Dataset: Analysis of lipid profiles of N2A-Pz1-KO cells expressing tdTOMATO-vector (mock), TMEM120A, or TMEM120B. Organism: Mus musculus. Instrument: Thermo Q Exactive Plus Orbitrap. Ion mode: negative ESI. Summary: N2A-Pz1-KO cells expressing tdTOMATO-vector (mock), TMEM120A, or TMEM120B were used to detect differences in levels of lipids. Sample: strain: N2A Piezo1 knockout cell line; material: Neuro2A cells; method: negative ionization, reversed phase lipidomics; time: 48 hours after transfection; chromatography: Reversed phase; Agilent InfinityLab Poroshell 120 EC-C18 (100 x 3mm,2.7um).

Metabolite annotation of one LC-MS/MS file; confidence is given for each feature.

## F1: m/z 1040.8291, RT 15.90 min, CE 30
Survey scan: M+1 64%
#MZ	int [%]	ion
97.0275	6
97.0328	9
134.9036	5
168.0430	7	C4H11NO4P-
194.0092	5
253.2175	48	C16H29O2-
255.2328	9	C16H31O2-
269.0024	5
278.3023	5
281.2484	100	C18H33O2-
477.4682	79	C32H61O2-
503.4829	8	C34H63O2-
505.5008	26	C34H65O2-
966.7849	37	C57H109NO8P- (loss of C3H6O2)
1026.9232	6
Which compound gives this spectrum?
C60H115NO10P-; most likely C58H112NO8P as [M+CH3COO]-. No structure assigned.

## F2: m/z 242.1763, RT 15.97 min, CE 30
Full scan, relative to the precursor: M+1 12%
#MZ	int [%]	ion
59.0137	7	C2H3O2-
76.0020	2
97.0265	5
97.0331	6
181.1601	20	C12H21O- (loss of CH3NO2)
200.0465	2
200.9016	4
224.1655	6	C13H22NO2- (loss of H2O)
225.1496	32	C13H21O3- (loss of NH3)
242.1762	100	precursor
Identity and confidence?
C13H24NO3-; most likely C13H25NO3 as [M-H]-. No structure assigned. Likely class: Fatty Acyls.
Structure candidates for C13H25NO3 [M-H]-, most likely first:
  13-amino-13-oxotridecanoic acid, NC(=O)CCCCCCCCCCCC(=O)O (in silico): 17%
  other: 83%

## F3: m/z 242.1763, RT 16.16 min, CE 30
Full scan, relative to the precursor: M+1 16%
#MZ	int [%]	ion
59.0137	5	C2H3O2-
61.9883	4
80.1003	2
97.0294	7	C5H5O2-
181.1599	20	C12H21O- (loss of CH3NO2)
197.7724	2
224.1659	4	C13H22NO2- (loss of H2O)
225.1502	28	C13H21O3- (loss of NH3)
242.1764	100	precursor
Identity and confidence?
Composition C13H24NO3-; not identified further.

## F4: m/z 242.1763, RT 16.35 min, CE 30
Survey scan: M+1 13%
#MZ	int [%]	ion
55.9536	2
59.0138	9	C2H3O2-
60.0169	2
60.0406	2
61.9883	4
97.0326	10
156.9626	3
181.1600	23	C12H21O- (loss of CH3NO2)
198.1872	2	C12H24NO- (loss of CO2)
200.0467	2
201.9978	3
222.9661	2
224.1649	2	C13H22NO2- (loss of H2O)
225.1495	33	C13H21O3- (loss of NH3)
242.1764	100	precursor
Identity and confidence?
Composition C13H24NO3-; not identified further.

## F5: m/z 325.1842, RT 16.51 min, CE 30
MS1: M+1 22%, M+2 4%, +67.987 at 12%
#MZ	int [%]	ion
59.0136	1	C2H3O2-
97.0295	1	C5H5O2-
121.0292	1	C7H5O2-
183.0118	3	C8H7O3S-
184.0205	1	C8H8O3S-•
321.8071	1
325.1844	100	precursor
Annotation?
C18H29O3S-; most likely C18H30O3S as [M-H]-. No structure assigned.
Structure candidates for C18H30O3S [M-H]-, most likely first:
  Dodecylbenzenesulfonic acid, CCCCCCCCCCCCc1ccc(S(=O)(=O)O)cc1: 30%
  4-dodecan-3-ylbenzenesulfonic acid, CCCCCCCCCC(CC)c1ccc(S(=O)(=O)O)cc1: 9%
  3-dodecylbenzenesulfonic acid, CCCCCCCCCCCCc1cccc(S(=O)(=O)O)c1: 6%
  2-dodecylbenzenesulfonic acid, CCCCCCCCCCCCc1ccccc1S(=O)(=O)O: 4%
  4-dodecan-4-ylbenzenesulfonic acid, CCCCCCCCC(CCC)c1ccc(S(=O)(=O)O)cc1: 3%
  other: 48%

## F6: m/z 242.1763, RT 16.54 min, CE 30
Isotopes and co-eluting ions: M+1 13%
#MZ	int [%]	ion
59.0137	7	C2H3O2-
77.9015	2
97.0304	18	C5H5O2-
104.1116	2
137.8431	2
181.1600	24	C12H21O- (loss of CH3NO2)
181.9628	2
200.0097	4
224.1651	7	C13H22NO2- (loss of H2O)
225.1496	38	C13H21O3- (loss of NH3)
242.1764	100	precursor
Identity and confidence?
C13H24NO3-; most likely C13H25NO3 as [M-H]-. No structure assigned. Likely class: Fatty Acyls.
Structure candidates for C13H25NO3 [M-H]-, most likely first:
  13-amino-13-oxotridecanoic acid, NC(=O)CCCCCCCCCCCC(=O)O (in silico): 17%
  other: 83%

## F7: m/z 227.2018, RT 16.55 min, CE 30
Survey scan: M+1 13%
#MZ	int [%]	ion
97.0294	3
139.1126	4	C9H15O- (loss of C5H12O)
227.2017	100	precursor
Which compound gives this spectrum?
Composition C14H27O2-; not identified further.

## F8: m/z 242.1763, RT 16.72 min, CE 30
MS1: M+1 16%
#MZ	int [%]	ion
59.0137	7	C2H3O2-
61.9883	4
97.0311	4
181.1600	15	C12H21O- (loss of CH3NO2)
187.7837	2
199.9746	2
200.0113	3
224.1663	3	C13H22NO2- (loss of H2O)
225.1498	31	C13H21O3- (loss of NH3)
242.1764	100	precursor
Best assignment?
Composition C13H24NO3-; not identified further. Likely class: Fatty Acyls.

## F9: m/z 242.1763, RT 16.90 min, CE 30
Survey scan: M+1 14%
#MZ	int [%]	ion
59.0136	8	C2H3O2-
61.9883	4
90.9789	2
97.0314	3
157.9626	2
181.1601	22	C12H21O- (loss of CH3NO2)
191.0422	2
200.0111	3
224.1655	6	C13H22NO2- (loss of H2O)
225.1494	36	C13H21O3- (loss of NH3)
242.1763	100	precursor
Best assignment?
Composition C13H24NO3-; not identified further. Likely class: Fatty Acyls.

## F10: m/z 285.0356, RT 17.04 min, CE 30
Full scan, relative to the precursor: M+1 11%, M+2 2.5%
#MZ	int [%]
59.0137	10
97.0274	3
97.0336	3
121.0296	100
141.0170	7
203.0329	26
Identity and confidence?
Unknown.

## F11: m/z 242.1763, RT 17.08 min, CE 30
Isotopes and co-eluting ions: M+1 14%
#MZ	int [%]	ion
59.0137	6	C2H3O2-
61.9882	6
97.0285	3	C5H5O2-
181.1596	21	C12H21O- (loss of CH3NO2)
224.1657	6	C13H22NO2- (loss of H2O)
225.1497	32	C13H21O3- (loss of NH3)
242.1763	100	precursor
Which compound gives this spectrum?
Composition C13H24NO3-; not identified further. Likely class: Fatty Acyls.

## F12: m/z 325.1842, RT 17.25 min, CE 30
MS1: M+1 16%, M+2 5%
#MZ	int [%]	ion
59.0138	1	C2H3O2-
97.0284	1	C5H5O2-
97.0339	1
99.8708	1
121.0295	1	C7H5O2-
161.0109	1
179.8830	1
183.0120	3	C8H7O3S-
184.0198	1	C8H8O3S-•
226.8035	1
265.1472	1
325.1844	100	precursor
Annotation?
C18H29O3S-; most likely C18H30O3S as [M-H]-. No structure assigned. Likely class: Benzene and substituted derivatives.
Structure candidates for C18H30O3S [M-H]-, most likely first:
  Dodecylbenzenesulfonic acid, CCCCCCCCCCCCc1ccc(S(=O)(=O)O)cc1: 30%
  4-dodecan-3-ylbenzenesulfonic acid, CCCCCCCCCC(CC)c1ccc(S(=O)(=O)O)cc1: 9%
  2-dodecylbenzenesulfonic acid, CCCCCCCCCCCCc1ccccc1S(=O)(=O)O: 9%
  3-dodecylbenzenesulfonic acid, CCCCCCCCCCCCc1cccc(S(=O)(=O)O)c1: 6%
  4-dodecan-5-ylbenzenesulfonic acid, CCCCCCCC(CCCC)c1ccc(S(=O)(=O)O)cc1: 4%
  other: 42%

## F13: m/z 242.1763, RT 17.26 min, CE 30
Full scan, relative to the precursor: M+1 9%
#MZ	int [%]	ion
59.0136	8	C2H3O2-
61.9883	5
79.0787	2
97.0312	4
181.1596	20	C12H21O- (loss of CH3NO2)
200.0110	3
220.0721	2
224.1669	4	C13H22NO2- (loss of H2O)
225.1499	30	C13H21O3- (loss of NH3)
242.1764	100	precursor
Which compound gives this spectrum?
Composition C13H24NO3-; not identified further. Likely class: Fatty Acyls.

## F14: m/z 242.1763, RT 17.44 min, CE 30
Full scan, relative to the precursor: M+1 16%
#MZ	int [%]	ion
59.0136	4	C2H3O2-
61.9883	4
97.0293	2	C5H5O2-
181.1600	19	C12H21O- (loss of CH3NO2)
183.8979	2
199.9740	2
224.1664	8	C13H22NO2- (loss of H2O)
225.1499	35	C13H21O3- (loss of NH3)
242.1763	100	precursor
Best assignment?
Composition C13H24NO3-; not identified further. Likely class: Fatty Acyls.

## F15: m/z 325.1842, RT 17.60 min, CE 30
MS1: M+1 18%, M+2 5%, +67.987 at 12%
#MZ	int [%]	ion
59.0137	1	C2H3O2-
97.0298	1	C5H5O2-
121.0295	1	C7H5O2-
125.8515	1
183.0123	4	C8H7O3S-
197.0273	1	C9H9O3S-
325.1844	100	precursor
Best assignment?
C18H29O3S-; most likely C18H30O3S as [M-H]-. No structure assigned. Likely class: Benzene and substituted derivatives.
Structure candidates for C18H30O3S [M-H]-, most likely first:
  Dodecylbenzenesulfonic acid, CCCCCCCCCCCCc1ccc(S(=O)(=O)O)cc1: 30%
  4-dodecan-3-ylbenzenesulfonic acid, CCCCCCCCCC(CC)c1ccc(S(=O)(=O)O)cc1: 9%
  3-dodecylbenzenesulfonic acid, CCCCCCCCCCCCc1cccc(S(=O)(=O)O)c1: 6%
  2-dodecylbenzenesulfonic acid, CCCCCCCCCCCCc1ccccc1S(=O)(=O)O: 4%
  4-dodecan-4-ylbenzenesulfonic acid, CCCCCCCCC(CCC)c1ccc(S(=O)(=O)O)cc1: 3%
  other: 48%

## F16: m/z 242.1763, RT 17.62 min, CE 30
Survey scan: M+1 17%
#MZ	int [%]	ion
59.0137	4	C2H3O2-
61.9883	3
67.9447	2
76.1016	2
83.0514	2	C5H7O-
97.0317	3
181.1595	21	C12H21O- (loss of CH3NO2)
200.0103	4
200.0467	2
224.1656	3	C13H22NO2- (loss of H2O)
225.1498	34	C13H21O3- (loss of NH3)
242.1763	100	precursor
Best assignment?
C13H24NO3-; most likely C13H25NO3 as [M-H]-. No structure assigned. Likely class: Fatty Acyls.
Structure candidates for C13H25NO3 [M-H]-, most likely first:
  13-amino-13-oxotridecanoic acid, NC(=O)CCCCCCCCCCCC(=O)O (in silico): 17%
  other: 83%

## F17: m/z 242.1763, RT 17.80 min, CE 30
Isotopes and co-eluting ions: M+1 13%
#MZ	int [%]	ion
59.0137	9	C2H3O2-
61.9882	3
65.0316	2
97.0283	3	C5H5O2-
101.8926	2
157.9630	2
169.8307	2
181.1598	17	C12H21O- (loss of CH3NO2)
181.9651	2
199.9754	3
224.1661	4	C13H22NO2- (loss of H2O)
225.1498	29	C13H21O3- (loss of NH3)
242.1764	100	precursor
What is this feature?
Composition C13H24NO3-; not identified further. Likely class: Fatty Acyls.

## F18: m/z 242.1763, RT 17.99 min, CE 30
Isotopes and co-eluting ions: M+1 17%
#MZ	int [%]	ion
59.0138	8	C2H3O2-
61.9884	4
97.0294	4	C5H5O2-
109.1285	2
181.1600	22	C12H21O- (loss of CH3NO2)
189.9374	2
199.9758	2
200.0101	4
206.1846	2
224.1655	5	C13H22NO2- (loss of H2O)
225.1499	28	C13H21O3- (loss of NH3)
242.1764	100	precursor
What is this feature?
Composition C13H24NO3-; not identified further. Likely class: Fatty Acyls.

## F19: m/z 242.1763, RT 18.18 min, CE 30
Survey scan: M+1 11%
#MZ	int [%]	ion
57.9511	2
59.0138	9	C2H3O2-
61.9882	3
85.9581	2
97.0305	4	C5H5O2-
163.1357	2
181.1598	20	C12H21O- (loss of CH3NO2)
203.7797	2
224.1662	7	C13H22NO2- (loss of H2O)
225.1500	32	C13H21O3- (loss of NH3)
242.1765	100	precursor
What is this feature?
Composition C13H24NO3-; not identified further. Likely class: Fatty Acyls.

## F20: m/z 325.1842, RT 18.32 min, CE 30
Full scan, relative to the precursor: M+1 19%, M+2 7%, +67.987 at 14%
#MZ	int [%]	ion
59.0137	1	C2H3O2-
97.0275	1
97.0330	1
121.0297	2	C7H5O2-
161.0106	1
183.0125	3	C8H7O3S-
184.0197	1	C8H8O3S-•
265.1490	1
275.2413	1
325.1844	100	precursor
Best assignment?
C18H29O3S-; most likely C18H30O3S as [M-H]-. No structure assigned. Likely class: Benzene and substituted derivatives.
Structure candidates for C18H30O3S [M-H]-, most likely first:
  Dodecylbenzenesulfonic acid, CCCCCCCCCCCCc1ccc(S(=O)(=O)O)cc1: 30%
  4-dodecan-3-ylbenzenesulfonic acid, CCCCCCCCCC(CC)c1ccc(S(=O)(=O)O)cc1: 9%
  3-dodecylbenzenesulfonic acid, CCCCCCCCCCCCc1cccc(S(=O)(=O)O)c1: 6%
  2-dodecylbenzenesulfonic acid, CCCCCCCCCCCCc1ccccc1S(=O)(=O)O: 4%
  4-dodecan-4-ylbenzenesulfonic acid, CCCCCCCCC(CCC)c1ccc(S(=O)(=O)O)cc1: 3%
  other: 48%
